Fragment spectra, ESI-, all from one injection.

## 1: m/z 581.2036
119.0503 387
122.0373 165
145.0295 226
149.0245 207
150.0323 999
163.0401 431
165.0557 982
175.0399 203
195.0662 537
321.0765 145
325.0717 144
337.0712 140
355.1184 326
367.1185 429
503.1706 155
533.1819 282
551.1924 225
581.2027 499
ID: C31H33O11-; most likely C31H34O11 as [M-H]-. No structure assigned. Likely class: 2-arylbenzofuran flavonoids. Confidence 0.97. CE 27.5.
Assigned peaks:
- 119.0503 = C8H7O-
- 122.0373 = C7H6O2-•
- 145.0295 = C9H5O2-
- 149.0245 = C8H5O3-
- 150.0323 = C8H6O3-•
- 163.0401 = C9H7O3-
- 165.0557 = C9H9O3-
- 175.0399 = C10H7O3-
- 195.0662 = C10H11O4-
- 321.0765 = C19H13O5-
- 325.0717 = C18H13O6-
- 337.0712 = C19H13O6-
- 355.1184 = C20H19O6-
- 367.1185 = C21H19O6-
- 503.1706 = C29H27O8- (C2H6O3 lost)
- 533.1819 = C30H29O9- (CH4O2 lost)
- 551.1924 = C30H31O10- (CH2O lost)
- 581.2027 = precursor
Ranked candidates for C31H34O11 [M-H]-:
- buddlenol A, COc1cc(C(O)C(CO)Oc2c(OC)cc(C3Oc4c(OC)cc(C=CC=O)cc4C3CO)cc2OC)ccc1O (0.44)
- none of these (0.56)

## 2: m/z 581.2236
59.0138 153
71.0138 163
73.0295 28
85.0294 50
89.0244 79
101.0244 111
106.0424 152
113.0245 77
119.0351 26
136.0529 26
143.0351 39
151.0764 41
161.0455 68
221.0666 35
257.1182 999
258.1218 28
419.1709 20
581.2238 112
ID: C28H37O13-; most likely C28H38O13 as [M-H]-. No structure assigned. Confidence 0.99. CE 27.5.
Assigned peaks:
- 59.0138 = C2H3O2-
- 71.0138 = C3H3O2-
- 85.0294 = C4H5O2-
- 89.0244 = C3H5O3-
- 101.0244 = C4H5O3-
- 106.0424 = C7H6O-•
- 113.0245 = C5H5O3-
- 151.0764 = C9H11O2-
- 161.0455 = C6H9O5-
- 257.1182 = C16H17O3-
- 581.2238 = precursor

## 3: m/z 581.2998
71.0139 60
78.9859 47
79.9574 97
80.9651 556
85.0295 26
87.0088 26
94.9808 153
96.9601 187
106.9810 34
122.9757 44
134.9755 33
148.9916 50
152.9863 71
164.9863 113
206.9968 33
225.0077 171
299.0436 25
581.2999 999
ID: C27H49O11S-; most likely C27H50O11S as [M-H]-. No structure assigned. Likely class: Glycerolipids. Confidence 0.99. CE 27.5.
Assigned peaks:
- 71.0139 = C3H3O2-
- 78.9859 = CH3O2S-
- 80.9651 = HO3S-
- 85.0295 = C4H5O2-
- 87.0088 = C3H3O3-
- 94.9808 = CH3O3S-
- 96.9601 = HO4S-
- 106.9810 = C2H3O3S-
- 122.9757 = C2H3O4S-
- 134.9755 = C3H3O4S-
- 148.9916 = C4H5O4S-
- 152.9863 = C3H5O5S-
- 164.9863 = C4H5O5S-
- 206.9968 = C6H7O6S-
- 225.0077 = C6H9O7S-
- 299.0436 = C9H15O9S-
- 581.2999 = precursor

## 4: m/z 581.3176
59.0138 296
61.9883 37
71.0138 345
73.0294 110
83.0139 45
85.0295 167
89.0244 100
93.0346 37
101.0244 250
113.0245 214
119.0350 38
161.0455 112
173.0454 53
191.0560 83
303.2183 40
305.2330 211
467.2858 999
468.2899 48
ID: Best ion formula, uncertain: C27H49O13-. Confidence 0.86. CE 27.5.
Assigned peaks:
- 59.0138 = C2H3O2-
- 71.0138 = C3H3O2-
- 73.0294 = C3H5O2-
- 83.0139 = C4H3O2-
- 85.0295 = C4H5O2-
- 89.0244 = C3H5O3-
- 101.0244 = C4H5O3-
- 113.0245 = C5H5O3-
- 161.0455 = C6H9O5-
- 173.0454 = C7H9O5-
- 191.0560 = C7H11O6-
- 303.2183 = C16H31O5-
- 305.2330 = C16H33O5-
- 467.2858 = C22H43O10-

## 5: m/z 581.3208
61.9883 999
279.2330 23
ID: No annotation. CE 27.5.

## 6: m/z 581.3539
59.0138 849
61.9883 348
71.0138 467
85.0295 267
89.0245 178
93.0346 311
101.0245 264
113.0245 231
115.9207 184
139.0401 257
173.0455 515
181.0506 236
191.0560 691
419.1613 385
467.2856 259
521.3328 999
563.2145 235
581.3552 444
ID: Composition C28H53O12-; not identified further. Confidence 0.94. CE 27.5.
Assigned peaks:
- 59.0138 = C2H3O2-
- 71.0138 = C3H3O2-
- 85.0295 = C4H5O2-
- 89.0245 = C3H5O3-
- 93.0346 = C6H5O-
- 101.0245 = C4H5O3-
- 113.0245 = C5H5O3-
- 139.0401 = C7H7O3-
- 173.0455 = C7H9O5-
- 181.0506 = C9H9O4-
- 191.0560 = C7H11O6-
- 467.2856 = C22H43O10-
- 521.3328 = C26H49O10- (C2H4O2 lost)
- 581.3552 = precursor

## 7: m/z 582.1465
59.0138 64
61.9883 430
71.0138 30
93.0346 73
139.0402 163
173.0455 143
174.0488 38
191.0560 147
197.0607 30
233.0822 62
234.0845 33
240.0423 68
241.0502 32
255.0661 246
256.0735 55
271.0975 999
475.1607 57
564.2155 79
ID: Precursor ion composition C25H28NO15-; no structure assigned. CE 27.5.
Assigned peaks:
- 59.0138 = C2H3O2-
- 93.0346 = C6H5O-
- 139.0402 = C7H7O3-
- 173.0455 = C7H9O5-
- 191.0560 = C7H11O6-
- 233.0822 = C13H13O4-
- 255.0661 = C15H11O4-
- 271.0975 = C16H15O4-
- 475.1607 = C24H27O10-

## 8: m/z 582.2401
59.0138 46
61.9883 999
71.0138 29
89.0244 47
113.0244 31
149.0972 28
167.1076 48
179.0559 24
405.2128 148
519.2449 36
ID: Precursor ion composition C24H40NO15-; no structure assigned. CE 27.5.
Assigned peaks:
- 59.0138 = C2H3O2-
- 89.0244 = C3H5O3-
- 167.1076 = C10H15O2-
- 405.2128 = C19H33O9-

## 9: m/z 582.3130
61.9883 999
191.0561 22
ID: Precursor ion composition C26H48NO13-; no structure assigned. CE 27.5.

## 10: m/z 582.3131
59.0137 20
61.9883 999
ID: The ion is best explained as C26H48NO13-. CE 27.5.

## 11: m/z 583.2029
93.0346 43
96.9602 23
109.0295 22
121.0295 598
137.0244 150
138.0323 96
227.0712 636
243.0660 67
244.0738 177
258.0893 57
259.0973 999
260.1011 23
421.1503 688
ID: C27H35O14-; most likely C27H36O14 as [M-H]-. No structure assigned. Confidence 0.99. CE 27.5.
Assigned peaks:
- 93.0346 = C6H5O-
- 121.0295 = C7H5O2-
- 137.0244 = C7H5O3-
- 227.0712 = C14H11O3-
- 243.0660 = C14H11O4-
- 244.0738 = C14H12O4-•
- 259.0973 = C15H15O4-
- 421.1503 = C21H25O9-

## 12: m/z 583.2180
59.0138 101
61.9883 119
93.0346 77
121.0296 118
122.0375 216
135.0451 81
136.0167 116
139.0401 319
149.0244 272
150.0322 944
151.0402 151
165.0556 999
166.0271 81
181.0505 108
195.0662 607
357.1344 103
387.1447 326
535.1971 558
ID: Composition C31H35O11-; not identified further. Likely class: Furanoid lignans. Confidence 0.99. CE 27.5.
Assigned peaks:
- 59.0138 = C2H3O2-
- 93.0346 = C6H5O-
- 121.0296 = C7H5O2-
- 122.0375 = C7H6O2-•
- 135.0451 = C8H7O2-
- 136.0167 = C7H4O3-•
- 139.0401 = C7H7O3-
- 149.0244 = C8H5O3-
- 150.0322 = C8H6O3-•
- 151.0402 = C8H7O3-
- 165.0556 = C9H9O3-
- 181.0505 = C9H9O4-
- 195.0662 = C10H11O4-
- 357.1344 = C20H21O6-
- 387.1447 = C21H23O7-
- 535.1971 = C30H31O9- (CH4O2 lost)

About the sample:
Study organism: Stemona japonica
Mass spectrometer: Q Exactive
Study: Reference metabolome of Stemona japonica, several tissues, redundant spectra removed
